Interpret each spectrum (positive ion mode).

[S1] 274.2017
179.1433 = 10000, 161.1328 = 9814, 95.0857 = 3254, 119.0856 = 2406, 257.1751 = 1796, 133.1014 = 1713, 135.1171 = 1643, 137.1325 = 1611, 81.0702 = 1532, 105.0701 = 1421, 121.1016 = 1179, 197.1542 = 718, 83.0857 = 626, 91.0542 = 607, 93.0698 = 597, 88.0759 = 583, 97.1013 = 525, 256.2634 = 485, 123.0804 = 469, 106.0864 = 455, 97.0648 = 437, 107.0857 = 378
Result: Ion formula C14H28NO4+; adduct and structure open. It comes off at 589 s.
Peaks:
- 81.0702 C6H9+
- 83.0857 C6H11+
- 91.0542 C7H7+
- 93.0698 C7H9+
- 95.0857 C7H11+
- 97.0648 C6H9O+
- 97.1013 C7H13+
- 105.0701 C8H9+
- 119.0856 C9H11+
- 121.1016 C9H13+
- 123.0804 C8H11O+
- 133.1014 C10H13+
- 135.1171 C10H15+
- 137.1325 C10H17+
- 161.1328 C12H17+
- 179.1433 C12H19O+
- 197.1542 C12H21O2+
- 257.1751 C14H25O4+

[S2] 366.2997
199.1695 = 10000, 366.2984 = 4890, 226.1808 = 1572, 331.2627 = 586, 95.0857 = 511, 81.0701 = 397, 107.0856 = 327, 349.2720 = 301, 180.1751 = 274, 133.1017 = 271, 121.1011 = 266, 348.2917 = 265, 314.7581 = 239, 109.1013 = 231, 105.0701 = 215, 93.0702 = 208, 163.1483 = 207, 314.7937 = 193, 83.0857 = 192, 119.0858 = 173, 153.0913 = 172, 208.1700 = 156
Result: Best ion formula, uncertain: C22H40NO3+. It comes off at 597 s.
Peaks:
- 95.0857 C7H11+
- 199.1695 C12H23O2+
- 226.1808 C13H24NO2+
- 331.2627 C22H35O2+
- 366.2984 precursor

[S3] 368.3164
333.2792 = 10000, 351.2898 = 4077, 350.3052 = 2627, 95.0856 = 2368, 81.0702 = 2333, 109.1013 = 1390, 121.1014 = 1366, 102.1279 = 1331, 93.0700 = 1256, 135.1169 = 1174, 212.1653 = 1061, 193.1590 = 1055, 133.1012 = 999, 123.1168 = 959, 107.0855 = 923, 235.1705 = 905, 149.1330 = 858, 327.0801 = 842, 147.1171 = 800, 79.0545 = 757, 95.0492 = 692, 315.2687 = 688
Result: Ion formula C22H42NO3+; adduct and structure open. It comes off at 609 s.
Peaks:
- 79.0545 C6H7+
- 81.0702 C6H9+
- 93.0700 C7H9+
- 95.0492 C6H7O+
- 95.0856 C7H11+
- 107.0855 C8H11+
- 109.1013 C8H13+
- 121.1014 C9H13+
- 123.1168 C9H15+
- 133.1012 C10H13+
- 135.1169 C10H15+
- 147.1171 C11H15+
- 149.1330 C11H17+
- 193.1590 C13H21O+
- 212.1653 C12H22NO2+
- 315.2687 C22H35O+
- 333.2792 C22H37O2+
- 350.3052 C22H40NO2+
- 351.2898 C22H39O3+

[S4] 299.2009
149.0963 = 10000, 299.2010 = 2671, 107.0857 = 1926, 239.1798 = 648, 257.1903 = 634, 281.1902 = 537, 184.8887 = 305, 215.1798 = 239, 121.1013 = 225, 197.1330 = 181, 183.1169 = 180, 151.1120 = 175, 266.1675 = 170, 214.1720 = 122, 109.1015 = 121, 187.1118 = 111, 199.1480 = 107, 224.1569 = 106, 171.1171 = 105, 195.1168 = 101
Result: Ion formula C20H27O2+; adduct and structure open. It comes off at 603 s.
Peaks:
- 107.0857 C8H11+
- 149.0963 C10H13O+
- 239.1798 C18H23+
- 257.1903 C18H25O+
- 281.1902 C20H25O+
- 299.2010 precursor

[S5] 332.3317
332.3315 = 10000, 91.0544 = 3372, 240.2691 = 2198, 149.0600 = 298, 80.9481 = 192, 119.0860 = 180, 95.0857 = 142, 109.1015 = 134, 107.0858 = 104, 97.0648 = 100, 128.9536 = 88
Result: Ion formula C23H42N+; adduct and structure open. It comes off at 613 s.
Peaks:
- 91.0544 C7H7+
- 95.0857 C7H11+
- 119.0860 C9H11+
- 240.2691 C16H34N+
- 332.3315 precursor

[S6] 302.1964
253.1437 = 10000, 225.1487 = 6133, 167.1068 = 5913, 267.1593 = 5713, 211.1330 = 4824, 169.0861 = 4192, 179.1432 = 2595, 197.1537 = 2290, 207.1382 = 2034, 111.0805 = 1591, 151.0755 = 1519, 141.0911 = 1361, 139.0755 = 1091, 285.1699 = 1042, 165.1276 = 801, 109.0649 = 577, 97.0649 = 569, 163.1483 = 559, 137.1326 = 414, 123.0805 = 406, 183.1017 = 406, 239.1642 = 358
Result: Ion formula C15H28NO5+; adduct and structure open. It comes off at 593 s.
Peaks:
- 97.0649 C6H9O+
- 109.0649 C7H9O+
- 111.0805 C7H11O+
- 123.0805 C8H11O+
- 137.1326 C10H17+
- 139.0755 C8H11O2+
- 141.0911 C8H13O2+
- 151.0755 C9H11O2+
- 163.1483 C12H19+
- 165.1276 C11H17O+
- 167.1068 C10H15O2+
- 169.0861 C9H13O3+
- 179.1432 C12H19O+
- 183.1017 C10H15O3+
- 197.1537 C12H21O2+
- 207.1382 C13H19O2+
- 211.1330 C12H19O3+
- 225.1487 C13H21O3+
- 253.1437 C14H21O4+
- 267.1593 C15H23O4+
- 285.1699 C15H25O5+

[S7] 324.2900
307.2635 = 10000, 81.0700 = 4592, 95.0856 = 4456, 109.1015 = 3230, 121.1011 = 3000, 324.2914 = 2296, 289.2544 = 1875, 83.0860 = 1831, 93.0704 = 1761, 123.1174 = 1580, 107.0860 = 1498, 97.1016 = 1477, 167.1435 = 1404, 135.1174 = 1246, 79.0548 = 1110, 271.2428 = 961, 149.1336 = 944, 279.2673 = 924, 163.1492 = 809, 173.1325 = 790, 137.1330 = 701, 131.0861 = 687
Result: Ion formula C20H38NO2+; adduct and structure open. It comes off at 635 s.
Peaks:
- 79.0548 C6H7+
- 81.0700 C6H9+
- 83.0860 C6H11+
- 93.0704 C7H9+
- 95.0856 C7H11+
- 97.1016 C7H13+
- 107.0860 C8H11+
- 109.1015 C8H13+
- 121.1011 C9H13+
- 123.1174 C9H15+
- 131.0861 C10H11+
- 135.1174 C10H15+
- 137.1330 C10H17+
- 149.1336 C11H17+
- 163.1492 C12H19+
- 167.1435 C11H19O+
- 173.1325 C13H17+
- 271.2428 C20H31+
- 307.2635 C20H35O2+
- 324.2914 precursor

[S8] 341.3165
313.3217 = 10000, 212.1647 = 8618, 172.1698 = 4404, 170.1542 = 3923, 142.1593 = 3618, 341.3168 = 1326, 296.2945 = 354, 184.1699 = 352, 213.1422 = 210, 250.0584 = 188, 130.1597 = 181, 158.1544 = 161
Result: Likely formula C20H40N2O2 ([M+H]+, ion C20H41N2O2+). It comes off at 622 s.
Peaks:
- 142.1593 C9H20N+
- 170.1542 C10H20NO+
- 172.1698 C10H22NO+
- 212.1647 C12H22NO2+
- 313.3217 C19H41N2O+
- 341.3168 precursor

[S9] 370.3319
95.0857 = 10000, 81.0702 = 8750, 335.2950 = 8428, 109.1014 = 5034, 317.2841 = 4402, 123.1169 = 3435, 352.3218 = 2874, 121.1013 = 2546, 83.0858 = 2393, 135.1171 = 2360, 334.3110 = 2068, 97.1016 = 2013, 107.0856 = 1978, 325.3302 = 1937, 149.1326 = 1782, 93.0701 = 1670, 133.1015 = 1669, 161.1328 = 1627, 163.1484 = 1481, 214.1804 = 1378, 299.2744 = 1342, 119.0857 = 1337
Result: Ion formula C22H44NO3+; adduct and structure open. It comes off at 628 s.
Peaks:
- 81.0702 C6H9+
- 83.0858 C6H11+
- 93.0701 C7H9+
- 95.0857 C7H11+
- 97.1016 C7H13+
- 107.0856 C8H11+
- 109.1014 C8H13+
- 119.0857 C9H11+
- 121.1013 C9H13+
- 123.1169 C9H15+
- 133.1015 C10H13+
- 135.1171 C10H15+
- 149.1326 C11H17+
- 161.1328 C12H17+
- 163.1484 C12H19+
- 214.1804 C12H24NO2+
- 299.2744 C22H35+
- 317.2841 C22H37O+
- 334.3110 C22H40NO+
- 335.2950 C22H39O2+
- 352.3218 C22H42NO2+

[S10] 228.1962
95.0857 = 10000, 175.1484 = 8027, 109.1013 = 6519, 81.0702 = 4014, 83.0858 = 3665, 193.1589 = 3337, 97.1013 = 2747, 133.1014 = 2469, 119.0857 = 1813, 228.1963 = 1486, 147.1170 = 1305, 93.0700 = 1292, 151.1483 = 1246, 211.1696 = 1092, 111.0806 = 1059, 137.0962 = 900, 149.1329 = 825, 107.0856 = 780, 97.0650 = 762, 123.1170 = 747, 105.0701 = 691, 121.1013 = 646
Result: Ion formula C13H26NO2+; adduct and structure open. It comes off at 589 s.
Peaks:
- 81.0702 C6H9+
- 83.0858 C6H11+
- 93.0700 C7H9+
- 95.0857 C7H11+
- 97.0650 C6H9O+
- 97.1013 C7H13+
- 105.0701 C8H9+
- 107.0856 C8H11+
- 109.1013 C8H13+
- 111.0806 C7H11O+
- 119.0857 C9H11+
- 121.1013 C9H13+
- 123.1170 C9H15+
- 133.1014 C10H13+
- 147.1170 C11H15+
- 149.1329 C11H17+
- 151.1483 C11H19+
- 175.1484 C13H19+
- 193.1589 C13H21O+
- 211.1696 C13H23O2+
- 228.1963 precursor

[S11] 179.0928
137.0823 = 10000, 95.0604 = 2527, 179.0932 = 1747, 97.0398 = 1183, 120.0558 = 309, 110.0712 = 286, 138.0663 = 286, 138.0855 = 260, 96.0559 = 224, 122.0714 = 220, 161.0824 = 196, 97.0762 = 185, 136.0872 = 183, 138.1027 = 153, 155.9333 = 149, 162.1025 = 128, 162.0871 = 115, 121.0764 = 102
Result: Ion formula C8H11N4O+; adduct and structure open. It comes off at 700 s.
Peaks:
- 95.0604 C5H7N2+
- 97.0398 C4H5N2O+
- 137.0823 C6H9N4+
- 179.0932 precursor

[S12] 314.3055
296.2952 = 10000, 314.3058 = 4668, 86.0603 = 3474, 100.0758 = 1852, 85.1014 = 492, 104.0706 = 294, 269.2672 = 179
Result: Likely formula C19H39NO2 ([M+H]+, ion C19H40NO2+). It comes off at 565 s.
Peaks:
- 85.1014 C6H13+
- 86.0603 C4H8NO+
- 100.0758 C5H10NO+
- 296.2952 C19H38NO+
- 314.3058 precursor

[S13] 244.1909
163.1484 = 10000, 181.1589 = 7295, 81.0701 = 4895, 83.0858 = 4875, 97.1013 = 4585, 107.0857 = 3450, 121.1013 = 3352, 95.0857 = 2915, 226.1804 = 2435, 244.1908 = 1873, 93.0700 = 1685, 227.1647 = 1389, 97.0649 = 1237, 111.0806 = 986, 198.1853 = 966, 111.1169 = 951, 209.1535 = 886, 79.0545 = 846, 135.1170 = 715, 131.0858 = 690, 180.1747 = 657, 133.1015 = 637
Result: Ion formula C13H26NO3+; adduct and structure open. It comes off at 670 s.
Peaks:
- 79.0545 C6H7+
- 81.0701 C6H9+
- 83.0858 C6H11+
- 93.0700 C7H9+
- 95.0857 C7H11+
- 97.0649 C6H9O+
- 97.1013 C7H13+
- 107.0857 C8H11+
- 111.0806 C7H11O+
- 111.1169 C8H15+
- 121.1013 C9H13+
- 131.0858 C10H11+
- 133.1015 C10H13+
- 135.1170 C10H15+
- 163.1484 C12H19+
- 180.1747 C12H22N+
- 181.1589 C12H21O+
- 198.1853 C12H24NO+
- 209.1535 C13H21O2+
- 226.1804 C13H24NO2+
- 227.1647 C13H23O3+
- 244.1908 precursor

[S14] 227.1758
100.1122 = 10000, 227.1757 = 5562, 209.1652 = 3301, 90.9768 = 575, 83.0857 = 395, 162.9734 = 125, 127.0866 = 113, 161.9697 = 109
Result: Ion formula C12H23N2O2+; adduct and structure open. It comes off at 789 s.
Peaks:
- 100.1122 C6H14N+
- 209.1652 C12H21N2O+
- 227.1757 precursor

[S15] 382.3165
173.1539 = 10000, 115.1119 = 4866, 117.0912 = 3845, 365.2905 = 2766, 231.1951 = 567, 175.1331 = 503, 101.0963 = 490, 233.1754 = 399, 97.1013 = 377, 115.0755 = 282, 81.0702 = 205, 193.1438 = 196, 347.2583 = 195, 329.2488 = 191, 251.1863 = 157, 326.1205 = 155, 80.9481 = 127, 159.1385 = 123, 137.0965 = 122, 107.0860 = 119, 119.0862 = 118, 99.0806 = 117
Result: Likely formula C19H40O6 ([M+NH4]+, ion C19H44NO6+). It comes off at 575 s.
Peaks:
- 101.0963 C6H13O+
- 115.1119 C7H15O+
- 117.0912 C6H13O2+
- 173.1539 C10H21O2+
- 175.1331 C9H19O3+
- 365.2905 C19H41O6+
Possible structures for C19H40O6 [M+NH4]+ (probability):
- 5,8,11,14-tetramethyl-4,7,10,13,16-pentaoxaicosan-2-ol, CCCCOCC(C)OCC(C)OCC(C)OCC(C)OCC(C)O 0.47
- CCCCOC(C)COC(C)COC(C)COC(C)COC(C)CO 0.11
- CC(C)COC(C)COC(C)COC(C)COC(C)COC(C)CO 0.09
- other 0.33

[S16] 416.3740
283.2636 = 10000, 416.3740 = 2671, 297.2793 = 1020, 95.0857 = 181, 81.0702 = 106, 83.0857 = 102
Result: Ion formula C24H50NO4+; adduct and structure open. It comes off at 614 s.
Peaks:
- 283.2636 C18H35O2+
- 297.2793 C19H37O2+
- 416.3740 precursor

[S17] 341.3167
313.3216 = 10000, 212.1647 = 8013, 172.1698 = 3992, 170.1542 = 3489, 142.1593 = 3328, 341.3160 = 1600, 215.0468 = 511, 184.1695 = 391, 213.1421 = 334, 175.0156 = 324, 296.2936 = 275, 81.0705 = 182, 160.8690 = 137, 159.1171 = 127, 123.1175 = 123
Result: Likely formula C20H40N2O2 ([M+H]+, ion C20H41N2O2+). It comes off at 629 s.
Peaks:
- 142.1593 C9H20N+
- 170.1542 C10H20NO+
- 172.1698 C10H22NO+
- 212.1647 C12H22NO2+
- 313.3216 C19H41N2O+
- 341.3160 precursor

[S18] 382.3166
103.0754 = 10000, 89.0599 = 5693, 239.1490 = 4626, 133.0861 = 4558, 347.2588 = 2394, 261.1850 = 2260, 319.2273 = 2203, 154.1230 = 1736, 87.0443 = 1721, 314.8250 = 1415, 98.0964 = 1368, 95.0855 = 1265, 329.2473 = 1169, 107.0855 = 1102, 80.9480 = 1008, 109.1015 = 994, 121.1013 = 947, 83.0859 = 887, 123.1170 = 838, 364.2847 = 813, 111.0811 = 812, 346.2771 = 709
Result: Likely formula C19H40O6 ([M+NH4]+, ion C19H44NO6+). Class: Organooxygen compounds. It comes off at 586 s.
Peaks:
- 83.0859 C6H11+
- 87.0443 C4H7O2+
- 89.0599 C4H9O2+
- 95.0855 C7H11+
- 103.0754 C5H11O2+
- 107.0855 C8H11+
- 109.1015 C8H13+
- 111.0811 C7H11O+
- 121.1013 C9H13+
- 123.1170 C9H15+
- 133.0861 C6H13O3+
- 154.1230 C9H16NO+
- 239.1490 C10H23O6+

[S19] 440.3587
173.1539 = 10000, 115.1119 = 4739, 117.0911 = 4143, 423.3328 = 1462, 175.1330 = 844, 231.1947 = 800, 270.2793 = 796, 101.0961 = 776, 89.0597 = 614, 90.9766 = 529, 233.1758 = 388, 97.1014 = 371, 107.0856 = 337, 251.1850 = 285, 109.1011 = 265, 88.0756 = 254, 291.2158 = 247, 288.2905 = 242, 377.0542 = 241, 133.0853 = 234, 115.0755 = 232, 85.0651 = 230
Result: Likely formula C22H46O7 ([M+NH4]+, ion C22H50NO7+). Class: Organooxygen compounds. It comes off at 598 s.
Peaks:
- 89.0597 C4H9O2+
- 101.0961 C6H13O+
- 115.1119 C7H15O+
- 117.0911 C6H13O2+
- 173.1539 C10H21O2+
- 175.1330 C9H19O3+
- 423.3328 C22H47O7+
Possible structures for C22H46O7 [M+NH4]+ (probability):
- CCCCOCC(C)OCC(C)OCC(C)OCC(C)OCC(C)OCC(C)O 0.42
- CCCCOC(C)COC(C)COC(C)COC(C)COC(C)COC(C)CO 0.18
- CC(C)COC(C)COC(C)COC(C)COC(C)COC(C)COC(C)CO 0.09
- other 0.31

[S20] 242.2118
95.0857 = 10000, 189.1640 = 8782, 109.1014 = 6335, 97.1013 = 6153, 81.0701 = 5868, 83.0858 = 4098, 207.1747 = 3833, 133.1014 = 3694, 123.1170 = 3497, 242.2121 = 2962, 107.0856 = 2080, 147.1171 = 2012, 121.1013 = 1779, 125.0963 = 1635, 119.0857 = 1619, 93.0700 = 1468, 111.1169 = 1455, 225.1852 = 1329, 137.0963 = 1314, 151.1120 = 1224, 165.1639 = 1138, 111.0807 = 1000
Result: Ion formula C14H28NO2+; adduct and structure open. It comes off at 581 s.
Peaks:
- 81.0701 C6H9+
- 83.0858 C6H11+
- 93.0700 C7H9+
- 95.0857 C7H11+
- 97.1013 C7H13+
- 107.0856 C8H11+
- 109.1014 C8H13+
- 111.0807 C7H11O+
- 111.1169 C8H15+
- 119.0857 C9H11+
- 121.1013 C9H13+
- 123.1170 C9H15+
- 125.0963 C8H13O+
- 133.1014 C10H13+
- 147.1171 C11H15+
- 165.1639 C12H21+
- 189.1640 C14H21+
- 207.1747 C14H23O+
- 225.1852 C14H25O2+
- 242.2121 precursor

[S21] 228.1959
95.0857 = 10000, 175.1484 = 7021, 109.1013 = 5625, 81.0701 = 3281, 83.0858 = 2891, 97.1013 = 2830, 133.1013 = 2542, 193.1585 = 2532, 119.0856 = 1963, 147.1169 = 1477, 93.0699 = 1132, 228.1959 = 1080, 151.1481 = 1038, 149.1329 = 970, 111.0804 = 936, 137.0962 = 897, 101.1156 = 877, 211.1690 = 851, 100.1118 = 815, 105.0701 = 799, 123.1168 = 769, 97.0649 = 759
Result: Ion formula C13H26NO2+; adduct and structure open. Class: Fatty Acyls. It comes off at 667 s.
Peaks:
- 81.0701 C6H9+
- 83.0858 C6H11+
- 93.0699 C7H9+
- 95.0857 C7H11+
- 97.0649 C6H9O+
- 97.1013 C7H13+
- 100.1118 C6H14N+
- 105.0701 C8H9+
- 109.1013 C8H13+
- 111.0804 C7H11O+
- 119.0856 C9H11+
- 123.1168 C9H15+
- 133.1013 C10H13+
- 147.1169 C11H15+
- 149.1329 C11H17+
- 151.1481 C11H19+
- 175.1484 C13H19+
- 193.1585 C13H21O+
- 211.1690 C13H23O2+
- 228.1959 precursor

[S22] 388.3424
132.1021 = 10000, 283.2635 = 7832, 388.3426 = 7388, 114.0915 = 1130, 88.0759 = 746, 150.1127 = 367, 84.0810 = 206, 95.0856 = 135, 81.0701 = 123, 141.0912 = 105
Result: Ion formula C22H46NO4+; adduct and structure open. It comes off at 596 s.
Peaks:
- 88.0759 C4H10NO+
- 114.0915 C6H12NO+
- 132.1021 C6H14NO2+
- 283.2635 C18H35O2+
- 388.3426 precursor

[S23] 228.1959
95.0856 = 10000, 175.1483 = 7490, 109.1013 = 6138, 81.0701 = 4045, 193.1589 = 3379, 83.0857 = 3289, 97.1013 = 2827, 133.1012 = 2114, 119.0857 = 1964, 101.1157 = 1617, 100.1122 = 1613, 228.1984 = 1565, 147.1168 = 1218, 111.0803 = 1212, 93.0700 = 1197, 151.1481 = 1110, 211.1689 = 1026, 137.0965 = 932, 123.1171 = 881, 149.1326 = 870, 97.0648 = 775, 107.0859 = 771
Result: Ion formula C13H26NO2+; adduct and structure open. It comes off at 556 s.
Peaks:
- 81.0701 C6H9+
- 83.0857 C6H11+
- 93.0700 C7H9+
- 95.0856 C7H11+
- 97.0648 C6H9O+
- 97.1013 C7H13+
- 100.1122 C6H14N+
- 107.0859 C8H11+
- 109.1013 C8H13+
- 111.0803 C7H11O+
- 119.0857 C9H11+
- 123.1171 C9H15+
- 133.1012 C10H13+
- 147.1168 C11H15+
- 149.1326 C11H17+
- 151.1481 C11H19+
- 175.1483 C13H19+
- 193.1589 C13H21O+
- 211.1689 C13H23O2+
- 228.1984 precursor

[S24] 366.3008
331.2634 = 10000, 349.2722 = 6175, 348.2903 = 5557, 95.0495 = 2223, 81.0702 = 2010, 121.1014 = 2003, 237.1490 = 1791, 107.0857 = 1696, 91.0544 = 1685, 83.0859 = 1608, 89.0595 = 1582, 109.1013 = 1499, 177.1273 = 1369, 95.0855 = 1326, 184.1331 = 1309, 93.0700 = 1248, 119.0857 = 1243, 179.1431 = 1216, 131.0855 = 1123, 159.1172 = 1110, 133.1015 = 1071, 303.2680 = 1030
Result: Ion formula C22H40NO3+; adduct and structure open. It comes off at 620 s.
Peaks:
- 81.0702 C6H9+
- 83.0859 C6H11+
- 91.0544 C7H7+
- 93.0700 C7H9+
- 95.0495 C6H7O+
- 95.0855 C7H11+
- 107.0857 C8H11+
- 109.1013 C8H13+
- 119.0857 C9H11+
- 121.1014 C9H13+
- 131.0855 C10H11+
- 133.1015 C10H13+
- 159.1172 C12H15+
- 177.1273 C12H17O+
- 179.1431 C12H19O+
- 184.1331 C10H18NO2+
- 237.1490 C14H21O3+
- 303.2680 C21H35O+
- 331.2634 C22H35O2+
- 348.2903 C22H38NO2+

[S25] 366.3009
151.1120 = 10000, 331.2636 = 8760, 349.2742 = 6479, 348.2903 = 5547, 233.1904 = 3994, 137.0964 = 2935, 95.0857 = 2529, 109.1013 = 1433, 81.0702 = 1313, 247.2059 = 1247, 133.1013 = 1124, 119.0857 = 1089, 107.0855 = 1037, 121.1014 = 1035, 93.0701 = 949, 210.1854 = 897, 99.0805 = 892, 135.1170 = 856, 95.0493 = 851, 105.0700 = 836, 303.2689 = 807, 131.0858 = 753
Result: Ion formula C22H40NO3+; adduct and structure open. It comes off at 611 s.
Peaks:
- 81.0702 C6H9+
- 93.0701 C7H9+
- 95.0493 C6H7O+
- 95.0857 C7H11+
- 99.0805 C6H11O+
- 105.0700 C8H9+
- 107.0855 C8H11+
- 109.1013 C8H13+
- 119.0857 C9H11+
- 121.1014 C9H13+
- 131.0858 C10H11+
- 133.1013 C10H13+
- 135.1170 C10H15+
- 137.0964 C9H13O+
- 151.1120 C10H15O+
- 210.1854 C13H24NO+
- 233.1904 C16H25O+
- 247.2059 C17H27O+
- 303.2689 C21H35O+
- 331.2636 C22H35O2+
- 348.2903 C22H38NO2+
- 349.2742 C22H37O3+

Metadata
Source given for the study: Ocean Environmental Samples
Instrument: Q Exactive
Method: Q Exactive
Study: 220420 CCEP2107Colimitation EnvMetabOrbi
